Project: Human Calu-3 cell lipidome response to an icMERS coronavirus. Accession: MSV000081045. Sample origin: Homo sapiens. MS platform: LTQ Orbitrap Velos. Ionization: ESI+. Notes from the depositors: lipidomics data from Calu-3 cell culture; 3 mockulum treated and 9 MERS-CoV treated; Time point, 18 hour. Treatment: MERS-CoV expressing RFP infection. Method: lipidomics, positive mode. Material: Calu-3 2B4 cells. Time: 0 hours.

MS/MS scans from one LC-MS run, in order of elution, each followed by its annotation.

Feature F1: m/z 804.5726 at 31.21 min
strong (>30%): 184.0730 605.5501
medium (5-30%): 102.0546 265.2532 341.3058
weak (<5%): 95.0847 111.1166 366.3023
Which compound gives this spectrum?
C43H83NO10P+; most likely C43H82NO10P as [M+H]+. No structure assigned. Likely class: Glycerophospholipids.
Peak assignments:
  605.5501 C39H73O4+ (C4H10NO6P lost)
  341.3058 C21H41O3+
  265.2532 C18H33O+
  184.0730 C5H15NO4P+
  111.1166 C8H15+
  102.0546 C4H8NO2+
  95.0847 C7H11+
Ranked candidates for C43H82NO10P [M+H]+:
  CCCCCCCCC=CCCCCCCCC(=O)OC(COC(=O)CCCCCCCCCCCCCCCCC)COP(=O)(O)OCCNCC(=O)O 30%
  PT(18:0/18:1(9Z)), CCCCCCCCC=CCCCCCCCC(=O)OC(COC(=O)CCCCCCCCCCCCCCCCC)COP(=O)(O)OC(C)C(N)C(=O)O 11%
  CCCCCCCCC=CCCCCCCCC(=O)OC(COC(=O)CCCCCCCCCCCCCCCCC)COP(=O)(O)OCC(NC)C(=O)O 3%
  other 56%

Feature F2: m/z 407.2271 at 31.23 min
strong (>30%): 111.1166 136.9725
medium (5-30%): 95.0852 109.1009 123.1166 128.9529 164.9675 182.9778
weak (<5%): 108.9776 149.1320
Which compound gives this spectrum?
C20H39O4S2+; most likely C20H38O4S2 as [M+H]+. No structure assigned.
Peak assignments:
  182.9778 C4H7O4S2+
  164.9675 C4H5O3S2+
  149.1320 C11H17+
  136.9725 C3H5O2S2+
  123.1166 C9H15+
  111.1166 C8H15+
  109.1009 C8H13+
  108.9776 C2H5OS2+
  95.0852 C7H11+
Ranked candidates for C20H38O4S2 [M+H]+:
  CCCCC(CC)COC(=O)CSSCC(=O)OCC(CC)CCCC 26%
  CC(C)CCCCCOC(=O)CSSCC(=O)OCCCCCC(C)C 12%
  octyl 2-[(2-octoxy-2-oxoethyl)disulfanyl]acetate, CCCCCCCCOC(=O)CSSCC(=O)OCCCCCCCC 6%
  other 56%

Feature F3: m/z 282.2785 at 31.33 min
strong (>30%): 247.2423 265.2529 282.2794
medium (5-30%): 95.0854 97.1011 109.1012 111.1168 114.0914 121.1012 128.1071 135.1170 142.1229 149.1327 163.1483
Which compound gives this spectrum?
[M+H]+ of FA 18:1 amide, C18H35NO; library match, given at the level the spectrum supports. The chain is known only by its carbons and double bonds. Class: fatty acid amide.
Peak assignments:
  282.2794 C18H36NO+ precursor
  265.2529 C18H33O+ (NH3 lost)
  247.2423 C18H31+ (H2O + NH3 lost)
  149.1327 C11H17+ (C7H19NO lost)
  142.1229 C8H16NO+ (C10H20 lost)
  135.1170 C10H15+ (C8H21NO lost)
  128.1071 C7H14NO+ (C11H22 lost)
  121.1012 C9H13+ (C9H23NO lost)
  114.0914 C6H12NO+ (C12H24 lost)
  111.1168 C8H15+ (C10H21NO lost)
  109.1012 C8H13+ (C10H23NO lost)
  97.1011 C7H13+ (C11H23NO lost)
  95.0854 C7H11+ (C11H25NO lost)

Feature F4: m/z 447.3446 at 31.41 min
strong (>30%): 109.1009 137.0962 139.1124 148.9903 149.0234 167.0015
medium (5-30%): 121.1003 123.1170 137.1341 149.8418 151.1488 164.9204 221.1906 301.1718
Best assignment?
The ion is C28H47O4+.
Peak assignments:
  221.1906 C15H25O+
  151.1488 C11H19+
  149.0234 C8H5O3+
  139.1124 C9H15O+
  137.0962 C9H13O+
  123.1170 C9H15+
  121.1003 C9H13+
  109.1009 C8H13+
Ranked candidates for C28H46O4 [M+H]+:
  Didecyl phthalate, CCCCCCCCCCOC(=O)c1ccccc1C(=O)OCCCCCCCCCC 8%
  bis(2-propylheptyl) benzene-1,2-dicarboxylate, CCCCCC(CCC)COC(=O)c1ccccc1C(=O)OCC(CCC)CCCCC 5%
  other 87%

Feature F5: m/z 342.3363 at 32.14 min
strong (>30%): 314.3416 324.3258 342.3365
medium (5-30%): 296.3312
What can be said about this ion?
C21H44NO2+; most likely C21H43NO2 as [M+H]+. No structure assigned.
Peak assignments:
  342.3365 C21H44NO2+ precursor
  324.3258 C21H42NO+ (H2O lost)
  314.3416 C20H44NO+ (CO lost)
  296.3312 C20H42N+ (CH2O2 lost)

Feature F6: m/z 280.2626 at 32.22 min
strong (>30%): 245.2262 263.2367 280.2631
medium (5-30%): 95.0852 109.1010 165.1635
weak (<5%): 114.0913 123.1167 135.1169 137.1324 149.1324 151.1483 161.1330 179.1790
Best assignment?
The ion is C18H34NO+. Likely class: Fatty Acyls.
Peak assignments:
  280.2631 C18H34NO+ precursor
  263.2367 C18H31O+ (NH3 lost)
  245.2262 C18H29+ (H2O + NH3 lost)
  179.1790 C13H23+ (C5H11NO lost)
  165.1635 C12H21+ (C6H13NO lost)
  151.1483 C11H19+ (C7H15NO lost)
  149.1324 C11H17+ (C7H17NO lost)
  137.1324 C10H17+ (C8H17NO lost)
  135.1169 C10H15+ (C8H19NO lost)
  123.1167 C9H15+ (C9H19NO lost)
  114.0913 C6H12NO+ (C12H22 lost)
  109.1010 C8H13+ (C10H21NO lost)
  95.0852 C7H11+ (C11H23NO lost)

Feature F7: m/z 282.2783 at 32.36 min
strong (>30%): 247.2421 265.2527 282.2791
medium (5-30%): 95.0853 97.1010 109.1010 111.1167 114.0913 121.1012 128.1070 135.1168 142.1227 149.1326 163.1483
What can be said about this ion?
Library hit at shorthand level: FA 18:1 amide | C18H35NO | [M+H]+. Compound class: fatty acid amide.
Peak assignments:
  282.2791 C18H36NO+ precursor
  265.2527 C18H33O+ (NH3 lost)
  247.2421 C18H31+ (H2O + NH3 lost)
  149.1326 C11H17+ (C7H19NO lost)
  142.1227 C8H16NO+ (C10H20 lost)
  135.1168 C10H15+ (C8H21NO lost)
  128.1070 C7H14NO+ (C11H22 lost)
  121.1012 C9H13+ (C9H23NO lost)
  114.0913 C6H12NO+ (C12H24 lost)
  111.1167 C8H15+ (C10H21NO lost)
  109.1010 C8H13+ (C10H23NO lost)
  97.1010 C7H13+ (C11H23NO lost)
  95.0853 C7H11+ (C11H25NO lost)

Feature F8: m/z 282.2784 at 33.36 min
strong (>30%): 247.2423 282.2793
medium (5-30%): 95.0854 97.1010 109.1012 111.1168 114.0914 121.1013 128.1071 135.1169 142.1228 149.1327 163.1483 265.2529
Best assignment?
C18H35NO, seen as [M+H]+: FA 18:1 amide. (fatty acid amide).
Peak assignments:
  282.2793 C18H36NO+ precursor
  265.2529 C18H33O+ (NH3 lost)
  247.2423 C18H31+ (H2O + NH3 lost)
  149.1327 C11H17+ (C7H19NO lost)
  142.1228 C8H16NO+ (C10H20 lost)
  135.1169 C10H15+ (C8H21NO lost)
  128.1071 C7H14NO+ (C11H22 lost)
  121.1013 C9H13+ (C9H23NO lost)
  114.0914 C6H12NO+ (C12H24 lost)
  111.1168 C8H15+ (C10H21NO lost)
  109.1012 C8H13+ (C10H23NO lost)
  97.1010 C7H13+ (C11H23NO lost)
  95.0854 C7H11+ (C11H25NO lost)

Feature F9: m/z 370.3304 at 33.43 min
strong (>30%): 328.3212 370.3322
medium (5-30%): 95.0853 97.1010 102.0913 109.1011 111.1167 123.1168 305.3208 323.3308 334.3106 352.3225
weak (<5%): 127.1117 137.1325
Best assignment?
C22H44NO3+; most likely C22H43NO3 as [M+H]+. No structure assigned.
Peak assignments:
  370.3322 C22H44NO3+ precursor
  352.3225 C22H42NO2+ (H2O lost)
  334.3106 C22H40NO+ (2 H2O lost)
  328.3212 C20H42NO2+ (C2H2O lost)
  137.1325 C10H17+
  127.1117 C8H15O+
  123.1168 C9H15+
  111.1167 C8H15+
  109.1011 C8H13+
  102.0913 C5H12NO+
  97.1010 C7H13+
  95.0853 C7H11+

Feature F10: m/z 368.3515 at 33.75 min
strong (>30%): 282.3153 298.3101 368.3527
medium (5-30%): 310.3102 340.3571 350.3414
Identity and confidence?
The ion is C23H46NO2+.
Peak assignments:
  368.3527 C23H46NO2+ precursor
  350.3414 C23H44NO+ (H2O lost)
  340.3571 C22H46NO+ (CO lost)
  310.3102 C20H40NO+ (C3H6O lost)
  298.3101 C19H40NO+ (C4H6O lost)
  282.3153 C19H40N+ (C4H6O2 lost)

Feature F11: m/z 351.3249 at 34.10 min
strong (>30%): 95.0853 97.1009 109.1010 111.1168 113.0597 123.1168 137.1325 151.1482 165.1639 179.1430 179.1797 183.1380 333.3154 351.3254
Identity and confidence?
The ion is C23H43O2+.
Peak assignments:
  351.3254 C23H43O2+ precursor
  333.3154 C23H41O+ (H2O lost)
  183.1380 C11H19O2+ (C12H24 lost)
  179.1797 C13H23+ (C10H20O2 lost)
  179.1430 C12H19O+ (C11H24O lost)
  165.1639 C12H21+ (C11H22O2 lost)
  151.1482 C11H19+
  137.1325 C10H17+
  123.1168 C9H15+
  113.0597 C6H9O2+
  111.1168 C8H15+
  109.1010 C8H13+
  97.1009 C7H13+
  95.0853 C7H11+

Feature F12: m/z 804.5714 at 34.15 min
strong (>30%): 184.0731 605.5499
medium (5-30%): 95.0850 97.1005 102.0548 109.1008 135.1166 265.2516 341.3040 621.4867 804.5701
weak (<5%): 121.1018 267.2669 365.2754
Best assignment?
C43H83NO10P+; most likely C43H82NO10P as [M+H]+. No structure assigned. Likely class: Glycerophospholipids.
Peak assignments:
  804.5701 C43H83NO10P+ precursor
  605.5499 C39H73O4+ (C4H10NO6P lost)
  341.3040 C21H41O3+
  267.2669 C18H35O+
  265.2516 C18H33O+
  184.0731 C5H15NO4P+
  135.1166 C10H15+
  121.1018 C9H13+
  109.1008 C8H13+
  102.0548 C4H8NO2+
  97.1005 C7H13+
  95.0850 C7H11+
Ranked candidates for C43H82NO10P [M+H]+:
  CCCCCCCCC=CCCCCCCCC(=O)OC(COC(=O)CCCCCCCCCCCCCCCCC)COP(=O)(O)OCCNCC(=O)O 30%
  PT(18:0/18:1(9Z)), CCCCCCCCC=CCCCCCCCC(=O)OC(COC(=O)CCCCCCCCCCCCCCCCC)COP(=O)(O)OC(C)C(N)C(=O)O 11%
  CCCCCCCCC=CCCCCCCCC(=O)OC(COC(=O)CCCCCCCCCCCCCCCCC)COP(=O)(O)OCC(NC)C(=O)O 3%
  other 56%

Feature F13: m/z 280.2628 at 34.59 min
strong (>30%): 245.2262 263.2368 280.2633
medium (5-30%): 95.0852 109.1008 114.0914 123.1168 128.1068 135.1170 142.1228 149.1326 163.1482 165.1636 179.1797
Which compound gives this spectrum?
The ion is C18H34NO+. Likely class: Fatty Acyls.
Peak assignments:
  280.2633 C18H34NO+ precursor
  263.2368 C18H31O+ (NH3 lost)
  245.2262 C18H29+ (H2O + NH3 lost)
  179.1797 C13H23+ (C5H11NO lost)
  165.1636 C12H21+ (C6H13NO lost)
  163.1482 C12H19+ (C6H15NO lost)
  149.1326 C11H17+ (C7H17NO lost)
  142.1228 C8H16NO+ (C10H18 lost)
  135.1170 C10H15+ (C8H19NO lost)
  128.1068 C7H14NO+ (C11H20 lost)
  123.1168 C9H15+ (C9H19NO lost)
  114.0914 C6H12NO+ (C12H22 lost)
  109.1008 C8H13+ (C10H21NO lost)
  95.0852 C7H11+ (C11H23NO lost)

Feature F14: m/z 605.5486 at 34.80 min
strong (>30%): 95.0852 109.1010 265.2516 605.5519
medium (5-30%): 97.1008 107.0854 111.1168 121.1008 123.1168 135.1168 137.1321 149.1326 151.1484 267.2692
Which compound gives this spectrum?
C39H73O4+; most likely C39H74O5 as [M+H-H2O]+. No structure assigned. Likely class: Glycerolipids.
Peak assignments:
  605.5519 C39H73O4+ precursor
  267.2692 C18H35O+
  265.2516 C18H33O+
  151.1484 C11H19+
  149.1326 C11H17+
  137.1321 C10H17+
  135.1168 C10H15+
  123.1168 C9H15+
  121.1008 C9H13+
  111.1168 C8H15+
  109.1010 C8H13+
  107.0854 C8H11+
  97.1008 C7H13+
  95.0852 C7H11+

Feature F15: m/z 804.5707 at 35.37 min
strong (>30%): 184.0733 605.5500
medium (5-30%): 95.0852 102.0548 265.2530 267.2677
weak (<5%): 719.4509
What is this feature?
C43H83NO10P+; most likely C43H82NO10P as [M+H]+. No structure assigned. Likely class: Glycerophospholipids.
Peak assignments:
  605.5500 C39H73O4+ (C4H10NO6P lost)
  267.2677 C18H35O+
  265.2530 C18H33O+
  184.0733 C5H15NO4P+
  102.0548 C4H8NO2+
  95.0852 C7H11+
Ranked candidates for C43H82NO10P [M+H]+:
  CCCCCCCCC=CCCCCCCCC(=O)OC(COC(=O)CCCCCCCCCCCCCCCCC)COP(=O)(O)OCCNCC(=O)O 30%
  PT(18:0/18:1(9Z)), CCCCCCCCC=CCCCCCCCC(=O)OC(COC(=O)CCCCCCCCCCCCCCCCC)COP(=O)(O)OC(C)C(N)C(=O)O 11%
  CCCCCCCCC=CCCCCCCCC(=O)OC(COC(=O)CCCCCCCCCCCCCCCCC)COP(=O)(O)OCC(NC)C(=O)O 3%
  other 56%

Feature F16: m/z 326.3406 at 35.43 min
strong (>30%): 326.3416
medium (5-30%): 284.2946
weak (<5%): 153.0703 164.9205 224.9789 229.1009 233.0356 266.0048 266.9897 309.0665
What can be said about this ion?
The ion is C21H44NO+.
Peak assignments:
  326.3416 C21H44NO+ precursor
  284.2946 C18H38NO+ (C3H6 lost)
Ranked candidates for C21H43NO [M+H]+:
  N-propan-2-yloctadecanamide, CCCCCCCCCCCCCCCCCC(=O)NC(C)C 11%
  16-methyl-N-propan-2-ylheptadecanamide, CC(C)CCCCCCCCCCCCCCC(=O)NC(C)C 4%
  other 85%

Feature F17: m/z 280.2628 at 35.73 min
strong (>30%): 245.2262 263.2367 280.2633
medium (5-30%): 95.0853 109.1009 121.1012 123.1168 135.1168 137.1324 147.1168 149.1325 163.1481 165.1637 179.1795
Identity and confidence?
The ion is C18H34NO+.
Peak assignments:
  280.2633 C18H34NO+ precursor
  263.2367 C18H31O+ (NH3 lost)
  245.2262 C18H29+ (H2O + NH3 lost)
  179.1795 C13H23+ (C5H11NO lost)
  165.1637 C12H21+ (C6H13NO lost)
  163.1481 C12H19+ (C6H15NO lost)
  149.1325 C11H17+ (C7H17NO lost)
  147.1168 C11H15+ (C7H19NO lost)
  137.1324 C10H17+ (C8H17NO lost)
  135.1168 C10H15+ (C8H19NO lost)
  123.1168 C9H15+ (C9H19NO lost)
  121.1012 C9H13+ (C9H21NO lost)
  109.1009 C8H13+ (C10H21NO lost)
  95.0853 C7H11+ (C11H23NO lost)

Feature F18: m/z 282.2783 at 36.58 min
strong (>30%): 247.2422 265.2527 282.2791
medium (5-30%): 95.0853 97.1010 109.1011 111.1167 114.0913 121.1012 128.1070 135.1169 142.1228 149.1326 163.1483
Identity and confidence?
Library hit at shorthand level: FA 18:1 amide | C18H35NO | [M+H]+.
Peak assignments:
  282.2791 C18H36NO+ precursor
  265.2527 C18H33O+ (NH3 lost)
  247.2422 C18H31+ (H2O + NH3 lost)
  149.1326 C11H17+ (C7H19NO lost)
  142.1228 C8H16NO+ (C10H20 lost)
  135.1169 C10H15+ (C8H21NO lost)
  128.1070 C7H14NO+ (C11H22 lost)
  121.1012 C9H13+ (C9H23NO lost)
  114.0913 C6H12NO+ (C12H24 lost)
  111.1167 C8H15+ (C10H21NO lost)
  109.1011 C8H13+ (C10H23NO lost)
  97.1010 C7H13+ (C11H23NO lost)
  95.0853 C7H11+ (C11H25NO lost)

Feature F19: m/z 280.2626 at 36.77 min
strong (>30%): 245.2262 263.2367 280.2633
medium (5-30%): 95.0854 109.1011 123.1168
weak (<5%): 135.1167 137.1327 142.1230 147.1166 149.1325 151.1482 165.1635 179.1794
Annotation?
The ion is C18H34NO+. Likely class: Fatty Acyls.
Peak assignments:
  280.2633 C18H34NO+ precursor
  263.2367 C18H31O+ (NH3 lost)
  245.2262 C18H29+ (H2O + NH3 lost)
  179.1794 C13H23+ (C5H11NO lost)
  165.1635 C12H21+ (C6H13NO lost)
  151.1482 C11H19+ (C7H15NO lost)
  149.1325 C11H17+ (C7H17NO lost)
  147.1166 C11H15+ (C7H19NO lost)
  142.1230 C8H16NO+ (C10H18 lost)
  137.1327 C10H17+ (C8H17NO lost)
  135.1167 C10H15+ (C8H19NO lost)
  123.1168 C9H15+ (C9H19NO lost)
  109.1011 C8H13+ (C10H21NO lost)
  95.0854 C7H11+ (C11H23NO lost)

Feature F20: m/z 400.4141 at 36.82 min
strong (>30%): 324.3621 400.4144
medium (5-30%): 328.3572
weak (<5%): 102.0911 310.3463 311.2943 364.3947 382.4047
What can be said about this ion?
Ion formula probably C25H54NO2+.
Peak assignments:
  400.4144 C25H54NO2+ precursor
  382.4047 C25H52NO+ (H2O lost)
  364.3947 C25H50N+ (2 H2O lost)
  328.3572 C21H46NO+ (C4H8O lost)
  324.3621 C22H46N+ (C3H8O2 lost)
  310.3463 C21H44N+ (C4H10O2 lost)
  102.0911 C5H12NO+

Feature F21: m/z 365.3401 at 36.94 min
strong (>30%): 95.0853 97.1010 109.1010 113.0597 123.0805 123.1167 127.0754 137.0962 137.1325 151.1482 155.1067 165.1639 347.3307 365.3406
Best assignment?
The ion is C24H45O2+.
Peak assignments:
  365.3406 C24H45O2+ precursor
  347.3307 C24H43O+ (H2O lost)
  165.1639 C12H21+
  155.1067 C9H15O2+
  151.1482 C11H19+
  137.1325 C10H17+
  137.0962 C9H13O+
  127.0754 C7H11O2+
  123.1167 C9H15+
  123.0805 C8H11O+
  113.0597 C6H9O2+
  109.1010 C8H13+
  97.1010 C7H13+
  95.0853 C7H11+

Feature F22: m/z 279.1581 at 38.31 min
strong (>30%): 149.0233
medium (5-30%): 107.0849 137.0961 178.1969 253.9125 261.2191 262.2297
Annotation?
C16H23O4+; most likely C16H22O4 as [M+H]+. No structure assigned. Likely class: Benzene and substituted derivatives.
Peak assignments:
  149.0233 C8H5O3+ (C8H18O lost)
  137.0961 C9H13O+ (C7H10O3 lost)
  107.0849 C8H11+ (C8H12O4 lost)
Ranked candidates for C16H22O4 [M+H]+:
  Dibutyl phthalate, CCCCOC(=O)c1ccccc1C(=O)OCCCC 30%
  Octyl hydrogen phthalate, CCCCCCCCOC(=O)c1ccccc1C(=O)O 5%
  Diisobutyl phthalate, CC(C)COC(=O)c1ccccc1C(=O)OCC(C)C 4%
  other 61%

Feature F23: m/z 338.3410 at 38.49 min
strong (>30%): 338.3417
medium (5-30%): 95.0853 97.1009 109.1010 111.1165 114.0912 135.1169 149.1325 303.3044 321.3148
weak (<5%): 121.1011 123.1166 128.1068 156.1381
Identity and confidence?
C22H43NO, seen as [M+H]+: FA 22:1 amide.
Peak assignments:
  338.3417 C22H44NO+ precursor
  321.3148 C22H41O+ (NH3 lost)
  303.3044 C22H39+ (H2O + NH3 lost)
  156.1381 C9H18NO+ (C13H26 lost)
  149.1325 C11H17+ (C11H27NO lost)
  135.1169 C10H15+
  128.1068 C7H14NO+
  123.1166 C9H15+
  121.1011 C9H13+
  114.0912 C6H12NO+
  111.1165 C8H15+
  109.1010 C8H13+
  97.1009 C7H13+
  95.0853 C7H11+

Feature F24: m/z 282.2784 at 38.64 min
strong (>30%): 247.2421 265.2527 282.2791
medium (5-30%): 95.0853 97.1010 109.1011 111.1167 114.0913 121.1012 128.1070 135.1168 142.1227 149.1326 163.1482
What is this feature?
FA 18:1 amide, C18H35NO, [M+H]+ (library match). Compound class: fatty acid amide.
Peak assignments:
  282.2791 C18H36NO+ precursor
  265.2527 C18H33O+ (NH3 lost)
  247.2421 C18H31+ (H2O + NH3 lost)
  149.1326 C11H17+ (C7H19NO lost)
  142.1227 C8H16NO+ (C10H20 lost)
  135.1168 C10H15+ (C8H21NO lost)
  128.1070 C7H14NO+ (C11H22 lost)
  121.1012 C9H13+ (C9H23NO lost)
  114.0913 C6H12NO+ (C12H24 lost)
  111.1167 C8H15+ (C10H21NO lost)
  109.1011 C8H13+ (C10H23NO lost)
  97.1010 C7H13+ (C11H23NO lost)
  95.0853 C7H11+ (C11H25NO lost)

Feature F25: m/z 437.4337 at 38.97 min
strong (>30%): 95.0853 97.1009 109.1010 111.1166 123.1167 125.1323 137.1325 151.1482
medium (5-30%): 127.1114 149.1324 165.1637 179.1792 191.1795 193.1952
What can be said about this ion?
The ion is C29H57O2+.
Peak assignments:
  193.1952 C14H25+
  191.1795 C14H23+
  179.1792 C13H23+
  165.1637 C12H21+
  151.1482 C11H19+
  149.1324 C11H17+
  137.1325 C10H17+
  127.1114 C8H15O+
  125.1323 C9H17+
  123.1167 C9H15+
  111.1166 C8H15+
  109.1010 C8H13+
  97.1009 C7H13+
  95.0853 C7H11+

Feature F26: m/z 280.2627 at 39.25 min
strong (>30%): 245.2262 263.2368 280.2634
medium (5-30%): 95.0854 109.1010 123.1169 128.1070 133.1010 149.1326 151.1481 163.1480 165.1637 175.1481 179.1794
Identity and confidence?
The ion is C18H34NO+. Likely class: Fatty Acyls.
Peak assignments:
  280.2634 C18H34NO+ precursor
  263.2368 C18H31O+ (NH3 lost)
  245.2262 C18H29+ (H2O + NH3 lost)
  179.1794 C13H23+ (C5H11NO lost)
  165.1637 C12H21+ (C6H13NO lost)
  163.1480 C12H19+ (C6H15NO lost)
  151.1481 C11H19+ (C7H15NO lost)
  149.1326 C11H17+ (C7H17NO lost)
  133.1010 C10H13+ (C8H21NO lost)
  128.1070 C7H14NO+ (C11H20 lost)
  123.1169 C9H15+ (C9H19NO lost)
  109.1010 C8H13+ (C10H21NO lost)
  95.0854 C7H11+ (C11H23NO lost)

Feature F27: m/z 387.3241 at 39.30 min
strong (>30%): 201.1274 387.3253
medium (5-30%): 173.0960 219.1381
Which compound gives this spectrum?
Ion formula probably C26H43O2+.
Peak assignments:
  387.3253 C26H43O2+ precursor
  219.1381 C14H19O2+ (C12H24 lost)
  201.1274 C14H17O+ (C12H26O lost)
  173.0960 C12H13O+

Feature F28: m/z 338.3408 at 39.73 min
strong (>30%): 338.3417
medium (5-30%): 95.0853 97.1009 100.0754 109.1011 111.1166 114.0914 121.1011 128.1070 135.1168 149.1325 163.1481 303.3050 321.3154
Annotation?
C22H44NO+; most likely C22H43NO as [M+H]+. No structure assigned. Likely class: Fatty Acyls.
Peak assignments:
  338.3417 C22H44NO+ precursor
  321.3154 C22H41O+ (NH3 lost)
  303.3050 C22H39+ (H2O + NH3 lost)
  163.1481 C12H19+ (C10H25NO lost)
  149.1325 C11H17+ (C11H27NO lost)
  135.1168 C10H15+
  128.1070 C7H14NO+
  121.1011 C9H13+
  114.0914 C6H12NO+
  111.1166 C8H15+
  109.1011 C8H13+
  100.0754 C5H10NO+
  97.1009 C7H13+
  95.0853 C7H11+

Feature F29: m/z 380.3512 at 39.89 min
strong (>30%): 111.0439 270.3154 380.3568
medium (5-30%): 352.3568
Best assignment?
C24H46NO2+; most likely C24H45NO2 as [M+H]+. No structure assigned.
Peak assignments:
  380.3568 C24H46NO2+ precursor
  352.3568 C23H46NO+ (CO lost)
  270.3154 C18H40N+ (C6H6O2 lost)
  111.0439 C6H7O2+
Ranked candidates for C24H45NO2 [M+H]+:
  CCCCCCCCCCCCCCCCCCNCc1ccc(CO)o1 (in silico) 23%
  other 77%

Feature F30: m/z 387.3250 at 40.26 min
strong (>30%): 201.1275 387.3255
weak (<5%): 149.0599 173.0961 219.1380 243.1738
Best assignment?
Ion formula probably C26H43O2+.
Peak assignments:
  387.3255 C26H43O2+ precursor
  243.1738 C17H23O+ (C9H20O lost)
  219.1380 C14H19O2+ (C12H24 lost)
  201.1275 C14H17O+ (C12H26O lost)
  173.0961 C12H13O+
  149.0599 C9H9O2+
